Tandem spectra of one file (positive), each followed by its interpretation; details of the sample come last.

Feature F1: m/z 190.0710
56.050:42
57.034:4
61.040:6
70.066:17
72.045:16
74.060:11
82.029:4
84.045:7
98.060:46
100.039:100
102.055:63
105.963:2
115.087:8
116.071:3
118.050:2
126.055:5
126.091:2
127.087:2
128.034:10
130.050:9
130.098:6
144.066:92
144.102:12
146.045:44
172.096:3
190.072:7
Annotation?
Likely formula C7H11NO5 ([M+H]+, ion C7H12NO5+). Likely class: Carboxylic acids and derivatives. (p = 0.91). tR 19 s.
Assigned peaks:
  190.072 = precursor
  146.045 = C5H8NO4+ (C2H4O lost)
  144.066 = C6H10NO3+ (CH2O2 lost)
  130.050 = C5H8NO3+ (C2H4O2 lost)
  128.034 = C5H6NO3+ (C2H6O2 lost)
  126.055 = C6H8NO2+ (CH2O2 + H2O lost)
  102.055 = C4H8NO2+ (C3H4O3 lost)
  100.039 = C4H6NO2+ (C3H6O3 lost)
  98.060 = C5H8NO+ (C2H4O4 lost)
  84.045 = C4H6NO+
  74.060 = C3H8NO+
  72.045 = C3H6NO+
  70.066 = C4H8N+
  56.050 = C3H6N+

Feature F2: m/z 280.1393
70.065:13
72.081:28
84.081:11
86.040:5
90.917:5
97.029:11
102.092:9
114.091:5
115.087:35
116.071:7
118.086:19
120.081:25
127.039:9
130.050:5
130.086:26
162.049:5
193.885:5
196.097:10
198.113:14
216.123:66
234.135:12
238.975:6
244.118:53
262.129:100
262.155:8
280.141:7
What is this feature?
Likely formula C11H21NO7 ([M+H]+, ion C11H22NO7+). (p = 0.97). tR 20 s.
Assigned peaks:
  280.141 = precursor
  262.129 = C11H20NO6+ (H2O lost)
  244.118 = C11H18NO5+ (2 H2O lost)
  234.135 = C10H20NO5+ (CH2O2 lost)
  216.123 = C10H18NO4+ (CH2O2 + H2O lost)
  198.113 = C10H16NO3+ (CH6O4 lost)
  196.097 = C10H14NO3+ (CH8O4 lost)
  130.086 = C6H12NO2+
  130.050 = C5H8NO3+
  127.039 = C6H7O3+
  120.081 = C8H10N+
  118.086 = C5H12NO2+
  116.071 = C5H10NO2+
  114.091 = C6H12NO+
  102.092 = C5H12NO+
  97.029 = C5H5O2+
  84.081 = C5H10N+
  72.081 = C4H10N+
  70.065 = C4H8N+
Ranked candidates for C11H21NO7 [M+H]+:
  CC(C)C(NCC(=O)C(O)C(O)C(O)CO)C(=O)O: 12%
  N-(1-Deoxy-1-fructosyl)valine, CC(C)C(NCC1(O)OC(CO)C(O)C1O)C(=O)O: 8%
  N-(1-deoxy-fructopyranos-1-yl)-valine betaine, CC(C)C(NCC1(O)OCC(O)C(O)C1O)C(=O)O: 6%
  CC(C)C(NC(C=O)C(O)C(O)C(O)CO)C(=O)O: 5%
  other: 69%

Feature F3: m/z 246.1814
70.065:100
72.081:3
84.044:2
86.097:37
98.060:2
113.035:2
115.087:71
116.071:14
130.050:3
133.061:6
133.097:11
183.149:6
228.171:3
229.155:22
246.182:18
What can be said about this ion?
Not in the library, but it fragments like H-Lys-Leu-OH (CC(C)CC(NC(=O)C(N)CCCCN)C(=O)O) offset by -14.0157 = -CH2. Formula C11H23N3O3, [M+H]+. Probably one CH2 fewer (demethylated form or lower homolog); the site is not known. The link is tentative. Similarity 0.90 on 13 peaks. tR 20 s.
Assigned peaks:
  246.182 = precursor
  229.155 = C11H21N2O3+ (NH3 lost)
  228.171 = C11H22N3O2+ (H2O lost)
  183.149 = C10H19N2O+ (CH5NO2 lost)
  133.097 = C5H13N2O2+
  133.061 = C4H9N2O3+
  130.050 = C5H8NO3+
  116.071 = C5H10NO2+
  115.087 = C5H11N2O+
  86.097 = C5H12N+
  84.044 = C4H6NO+
  72.081 = C4H10N+
  70.065 = C4H8N+

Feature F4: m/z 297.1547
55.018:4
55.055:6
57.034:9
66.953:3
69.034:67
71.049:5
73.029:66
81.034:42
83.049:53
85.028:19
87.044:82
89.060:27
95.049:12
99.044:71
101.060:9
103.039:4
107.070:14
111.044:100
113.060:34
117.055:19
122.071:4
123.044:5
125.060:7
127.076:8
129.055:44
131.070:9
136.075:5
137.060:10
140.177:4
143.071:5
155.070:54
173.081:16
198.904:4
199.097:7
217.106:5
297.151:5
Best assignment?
Likely formula C12H24O8 ([M+H]+, ion C12H25O8+). (p = 0.97). tR 23 s.
Assigned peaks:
  297.151 = precursor
  217.106 = C10H17O5+ (C2H8O3 lost)
  199.097 = C10H15O4+ (C2H10O4 lost)
  155.070 = C8H11O3+
  143.071 = C7H11O3+
  137.060 = C8H9O2+
  131.070 = C6H11O3+
  129.055 = C6H9O3+
  127.076 = C7H11O2+
  125.060 = C7H9O2+
  123.044 = C7H7O2+
  117.055 = C5H9O3+
  113.060 = C6H9O2+
  111.044 = C6H7O2+
  107.070 = C4H11O3+
  103.039 = C4H7O3+
  101.060 = C5H9O2+
  99.044 = C5H7O2+
  95.049 = C6H7O+
  89.060 = C4H9O2+
  87.044 = C4H7O2+
  85.028 = C4H5O2+
  83.049 = C5H7O+
  81.034 = C5H5O+
  73.029 = C3H5O2+
  71.049 = C4H7O+
  69.034 = C4H5O+
  57.034 = C3H5O+
  55.055 = C4H7+
  55.018 = C3H3O+

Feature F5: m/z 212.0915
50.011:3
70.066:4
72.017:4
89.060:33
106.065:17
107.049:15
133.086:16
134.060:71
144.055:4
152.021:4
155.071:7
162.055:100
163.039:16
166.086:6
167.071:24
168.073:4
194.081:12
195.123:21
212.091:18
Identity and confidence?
Likely formula C10H13NO4 ([M+H]+, ion C10H14NO4+). (p = 0.83). tR 25 s.
Assigned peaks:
  212.091 = precursor
  194.081 = C10H12NO3+ (H2O lost)
  167.071 = C9H11O3+ (CH3NO lost)
  166.086 = C9H12NO2+ (CH2O2 lost)
  163.039 = C9H7O3+ (CH7NO lost)
  162.055 = C9H8NO2+ (CH6O2 lost)
  155.071 = C8H11O3+ (C2H3NO lost)
  134.060 = C8H8NO+ (C2H6O3 lost)
  107.049 = C7H7O+
  106.065 = C7H8N+
  89.060 = C4H9O2+
  70.066 = C4H8N+

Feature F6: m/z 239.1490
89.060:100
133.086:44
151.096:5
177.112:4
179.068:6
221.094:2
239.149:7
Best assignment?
Ion formula C10H23O6+; adduct and structure open. (p = 1.00). tR 34 s.
Assigned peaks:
  239.149 = precursor
  151.096 = C6H15O4+ (C4H8O2 lost)
  133.086 = C6H13O3+
  89.060 = C4H9O2+

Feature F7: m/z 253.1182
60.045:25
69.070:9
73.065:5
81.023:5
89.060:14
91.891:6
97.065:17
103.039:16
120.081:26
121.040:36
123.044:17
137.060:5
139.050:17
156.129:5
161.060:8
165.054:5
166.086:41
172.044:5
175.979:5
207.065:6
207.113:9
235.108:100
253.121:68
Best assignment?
Unknown. tR 37 s.

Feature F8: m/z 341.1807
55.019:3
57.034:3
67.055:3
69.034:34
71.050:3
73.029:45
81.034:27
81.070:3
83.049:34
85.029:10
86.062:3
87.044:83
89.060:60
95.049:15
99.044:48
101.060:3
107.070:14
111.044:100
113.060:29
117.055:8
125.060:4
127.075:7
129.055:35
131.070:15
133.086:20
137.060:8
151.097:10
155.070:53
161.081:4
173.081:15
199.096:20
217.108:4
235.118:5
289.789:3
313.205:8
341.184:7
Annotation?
Likely formula C14H28O9 ([M+H]+, ion C14H29O9+). (p = 0.94). tR 40 s.
Assigned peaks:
  341.184 = precursor
  235.118 = C10H19O6+
  173.081 = C8H13O4+
  155.070 = C8H11O3+
  151.097 = C6H15O4+
  137.060 = C8H9O2+
  133.086 = C6H13O3+
  131.070 = C6H11O3+
  129.055 = C6H9O3+
  127.075 = C7H11O2+
  117.055 = C5H9O3+
  113.060 = C6H9O2+
  111.044 = C6H7O2+
  107.070 = C4H11O3+
  99.044 = C5H7O2+
  95.049 = C6H7O+
  89.060 = C4H9O2+
  87.044 = C4H7O2+
  85.029 = C4H5O2+
  83.049 = C5H7O+
  81.034 = C5H5O+
  73.029 = C3H5O2+
  69.034 = C4H5O+

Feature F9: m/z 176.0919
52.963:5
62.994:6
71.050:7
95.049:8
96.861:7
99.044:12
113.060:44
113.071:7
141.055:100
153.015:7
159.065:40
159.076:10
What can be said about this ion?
Likely formula C7H10O4 ([M+NH4]+, ion C7H14NO4+). (p = 0.93). tR 41 s.
Assigned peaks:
  159.065 = C7H11O4+ (NH3 lost)
  141.055 = C7H9O3+ (H2O + NH3 lost)
  113.060 = C6H9O2+ (CH5NO2 lost)
  99.044 = C5H7O2+ (C2H7NO2 lost)
  95.049 = C6H7O+ (CH7NO3 lost)
  71.050 = C4H7O+

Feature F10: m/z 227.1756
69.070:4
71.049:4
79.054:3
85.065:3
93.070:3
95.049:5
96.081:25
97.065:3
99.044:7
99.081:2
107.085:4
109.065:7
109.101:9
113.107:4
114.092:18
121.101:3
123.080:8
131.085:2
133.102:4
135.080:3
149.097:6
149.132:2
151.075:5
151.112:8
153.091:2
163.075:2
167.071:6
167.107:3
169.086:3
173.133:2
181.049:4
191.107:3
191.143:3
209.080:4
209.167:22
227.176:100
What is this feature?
Ion formula C12H23N2O2+; adduct and structure open. (p = 0.96). tR 55 s.
Assigned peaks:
  227.176 = precursor
  167.107 = C10H15O2+ (C2H8N2 lost)
  153.091 = C9H13O2+ (C3H10N2 lost)
  151.112 = C10H15O+ (C2H8N2O lost)
  149.132 = C11H17+ (CH6N2O2 lost)
  149.097 = C10H13O+ (C2H10N2O lost)
  135.080 = C9H11O+ (C3H12N2O lost)
  133.102 = C10H13+ (C2H10N2O2 lost)
  131.085 = C10H11+ (C2H12N2O2 lost)
  123.080 = C8H11O+
  121.101 = C9H13+
  114.092 = C6H12NO+
  113.107 = C6H13N2+
  109.101 = C8H13+
  109.065 = C7H9O+
  107.085 = C8H11+
  99.081 = C6H11O+
  99.044 = C5H7O2+
  97.065 = C6H9O+
  96.081 = C6H10N+
  95.049 = C6H7O+
  93.070 = C7H9+
  85.065 = C5H9O+
  79.054 = C6H7+
  71.049 = C4H7O+
  69.070 = C5H9+

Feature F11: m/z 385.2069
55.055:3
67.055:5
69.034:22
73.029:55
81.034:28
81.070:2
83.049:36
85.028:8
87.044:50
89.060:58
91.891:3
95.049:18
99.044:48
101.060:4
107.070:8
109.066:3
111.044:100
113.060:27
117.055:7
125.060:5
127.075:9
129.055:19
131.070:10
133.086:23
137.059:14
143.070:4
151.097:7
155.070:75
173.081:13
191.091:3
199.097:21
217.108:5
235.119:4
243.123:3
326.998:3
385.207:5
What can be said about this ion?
Likely formula C16H32O10 ([M+H]+, ion C16H33O10+). (p = 0.94). tR 59 s.
Assigned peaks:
  385.207 = precursor
  199.097 = C10H15O4+
  173.081 = C8H13O4+
  155.070 = C8H11O3+
  151.097 = C6H15O4+
  143.070 = C7H11O3+
  137.059 = C8H9O2+
  133.086 = C6H13O3+
  131.070 = C6H11O3+
  129.055 = C6H9O3+
  127.075 = C7H11O2+
  125.060 = C7H9O2+
  117.055 = C5H9O3+
  113.060 = C6H9O2+
  111.044 = C6H7O2+
  107.070 = C4H11O3+
  99.044 = C5H7O2+
  95.049 = C6H7O+
  89.060 = C4H9O2+
  87.044 = C4H7O2+
  85.028 = C4H5O2+
  83.049 = C5H7O+
  81.034 = C5H5O+
  73.029 = C3H5O2+
  69.034 = C4H5O+
  67.055 = C5H7+

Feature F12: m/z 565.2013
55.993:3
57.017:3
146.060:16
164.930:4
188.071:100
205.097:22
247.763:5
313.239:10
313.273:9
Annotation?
Not annotated. tR 60 s.

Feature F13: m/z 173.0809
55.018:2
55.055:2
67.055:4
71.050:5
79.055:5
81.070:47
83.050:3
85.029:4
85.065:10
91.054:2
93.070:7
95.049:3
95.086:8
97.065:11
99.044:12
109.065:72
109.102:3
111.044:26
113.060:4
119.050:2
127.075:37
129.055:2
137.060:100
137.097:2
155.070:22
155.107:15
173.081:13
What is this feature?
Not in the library, but it fragments like Terrein (CC=CC1=CC(=O)C(O)C1O) offset by +18.0106 = +H2O. That gives C8H13O4+. The scaffold is a hypothesis. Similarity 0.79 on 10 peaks. tR 66 s.
Assigned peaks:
  173.081 = precursor
  155.070 = C8H11O3+ (H2O lost)
  137.060 = C8H9O2+ (2 H2O lost)
  129.055 = C6H9O3+ (C2H4O lost)
  127.075 = C7H11O2+ (CH2O2 lost)
  119.050 = C8H7O+ (3 H2O lost)
  113.060 = C6H9O2+ (C2H4O2 lost)
  111.044 = C6H7O2+ (C2H6O2 lost)
  109.065 = C7H9O+ (CH2O2 + H2O lost)
  97.065 = C6H9O+ (C2H4O3 lost)
  95.049 = C6H7O+ (C2H6O3 lost)
  93.070 = C7H9+ (CH4O4 lost)
  91.054 = C7H7+ (CH6O4 lost)
  81.070 = C6H9+ (C2H4O4 lost)
  79.055 = C6H7+ (C2H6O4 lost)

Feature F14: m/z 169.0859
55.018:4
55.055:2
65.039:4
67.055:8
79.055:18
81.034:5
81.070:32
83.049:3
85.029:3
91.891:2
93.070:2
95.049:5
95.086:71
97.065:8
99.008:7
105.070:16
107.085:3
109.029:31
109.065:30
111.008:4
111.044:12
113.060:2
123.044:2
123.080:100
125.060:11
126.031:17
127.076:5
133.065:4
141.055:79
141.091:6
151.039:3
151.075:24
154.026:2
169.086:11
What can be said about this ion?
Level 3: related to the [M+H]+ ion of Terrein, CCCC1CC(=O)C(=O)C1=O, with +CH2 (+14.0157 Da). That gives C9H12O3 ([M+H]+). The scaffold is a hypothesis. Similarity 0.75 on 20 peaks. tR 77 s.
Assigned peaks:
  169.086 = precursor
  151.075 = C9H11O2+ (H2O lost)
  141.091 = C8H13O2+ (CO lost)
  133.065 = C9H9O+ (2 H2O lost)
  127.076 = C7H11O2+ (C2H2O lost)
  125.060 = C7H9O2+ (C2H4O lost)
  123.080 = C8H11O+ (CH2O2 lost)
  123.044 = C7H7O2+ (C2H6O lost)
  111.044 = C6H7O2+ (C3H6O lost)
  109.065 = C7H9O+ (C2H4O2 lost)
  109.029 = C6H5O2+ (C3H8O lost)
  107.085 = C8H11+ (CH2O3 lost)
  105.070 = C8H9+ (CH2O2 + H2O lost)
  99.008 = C4H3O3+ (C5H10 lost)
  97.065 = C6H9O+ (C3H4O2 lost)
  95.086 = C7H11+ (C2H2O3 lost)
  95.049 = C6H7O+ (C3H6O2 lost)
  93.070 = C7H9+ (C2H4O3 lost)
  85.029 = C4H5O2+ (C5H8O lost)
  83.049 = C5H7O+ (C4H6O2 lost)
  81.070 = C6H9+ (C3H4O3 lost)
  81.034 = C5H5O+ (C4H8O2 lost)
  79.055 = C6H7+ (C3H6O3 lost)
  67.055 = C5H7+
  65.039 = C5H5+
  55.055 = C4H7+
  55.018 = C3H3O+

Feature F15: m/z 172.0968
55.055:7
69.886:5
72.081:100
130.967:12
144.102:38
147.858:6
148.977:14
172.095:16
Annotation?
Ion formula C8H14NO3+; adduct and structure open. (p = 1.00). tR 90 s.
Assigned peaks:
  144.102 = C7H14NO2+ (CO lost)
  72.081 = C4H10N+
  55.055 = C4H7+

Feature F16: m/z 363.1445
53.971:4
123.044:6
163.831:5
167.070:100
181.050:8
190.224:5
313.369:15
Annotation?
Likely formula C19H22O7 ([M+H]+, ion C19H23O7+). (p = 0.94). tR 102 s.
Assigned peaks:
  181.050 = C9H9O4+
  167.070 = C9H11O3+
  123.044 = C7H7O2+

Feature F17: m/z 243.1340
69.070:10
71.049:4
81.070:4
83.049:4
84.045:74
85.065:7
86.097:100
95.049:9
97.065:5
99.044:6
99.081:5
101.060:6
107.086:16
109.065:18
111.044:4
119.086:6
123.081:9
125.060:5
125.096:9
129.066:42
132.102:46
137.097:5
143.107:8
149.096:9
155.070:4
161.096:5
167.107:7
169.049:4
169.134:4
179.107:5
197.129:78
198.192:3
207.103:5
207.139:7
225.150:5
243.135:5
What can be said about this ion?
Likely formula C11H18N2O4 ([M+H]+, ion C11H19N2O4+). Likely class: Carboxylic acids and derivatives. (p = 0.90). tR 116 s.
Assigned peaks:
  243.135 = precursor
  197.129 = C10H17N2O2+ (CH2O2 lost)
  169.134 = C9H17N2O+ (C2H2O3 lost)
  167.107 = C10H15O2+ (CH4N2O2 lost)
  149.096 = C10H13O+ (CH6N2O3 lost)
  143.107 = C8H15O2+
  137.097 = C9H13O+
  132.102 = C6H14NO2+
  129.066 = C5H9N2O2+
  125.096 = C8H13O+
  125.060 = C7H9O2+
  123.081 = C8H11O+
  119.086 = C9H11+
  109.065 = C7H9O+
  107.086 = C8H11+
  101.060 = C5H9O2+
  99.081 = C6H11O+
  99.044 = C5H7O2+
  97.065 = C6H9O+
  95.049 = C6H7O+
  86.097 = C5H12N+
  85.065 = C5H9O+
  84.045 = C4H6NO+
  83.049 = C5H7O+
  71.049 = C4H7O+
  69.070 = C5H9+
Ranked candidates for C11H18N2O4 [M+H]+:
  Pyroglutamylleucine, CC(C)CC(NC(=O)C1CCC(=O)N1)C(=O)O: 13%
  CC(C)CC1NC(=O)C(CCC(=O)O)NC1=O: 3%
  other: 84%

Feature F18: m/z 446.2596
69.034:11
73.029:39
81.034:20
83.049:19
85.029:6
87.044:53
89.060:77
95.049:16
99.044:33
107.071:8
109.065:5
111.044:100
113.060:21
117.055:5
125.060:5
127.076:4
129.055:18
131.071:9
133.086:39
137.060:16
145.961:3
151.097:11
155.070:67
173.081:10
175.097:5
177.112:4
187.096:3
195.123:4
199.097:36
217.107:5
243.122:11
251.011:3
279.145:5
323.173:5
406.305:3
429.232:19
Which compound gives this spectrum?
Likely formula C18H36O11 ([M+NH4]+, ion C18H40NO11+). (p = 0.98). tR 117 s.
Assigned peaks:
  243.122 = C12H19O5+
  217.107 = C10H17O5+
  199.097 = C10H15O4+
  195.123 = C8H19O5+
  177.112 = C8H17O4+
  175.097 = C8H15O4+
  173.081 = C8H13O4+
  155.070 = C8H11O3+
  151.097 = C6H15O4+
  137.060 = C8H9O2+
  133.086 = C6H13O3+
  131.071 = C6H11O3+
  129.055 = C6H9O3+
  127.076 = C7H11O2+
  125.060 = C7H9O2+
  117.055 = C5H9O3+
  113.060 = C6H9O2+
  111.044 = C6H7O2+
  109.065 = C7H9O+
  107.071 = C4H11O3+
  99.044 = C5H7O2+
  95.049 = C6H7O+
  89.060 = C4H9O2+
  87.044 = C4H7O2+
  85.029 = C4H5O2+
  83.049 = C5H7O+
  81.034 = C5H5O+
  73.029 = C3H5O2+
  69.034 = C4H5O+

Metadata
Source: Homo sapiens
Instrument: Q Exactive
This injection: material: skin swab
Title: Pharm vs Control Skin study
MassIVE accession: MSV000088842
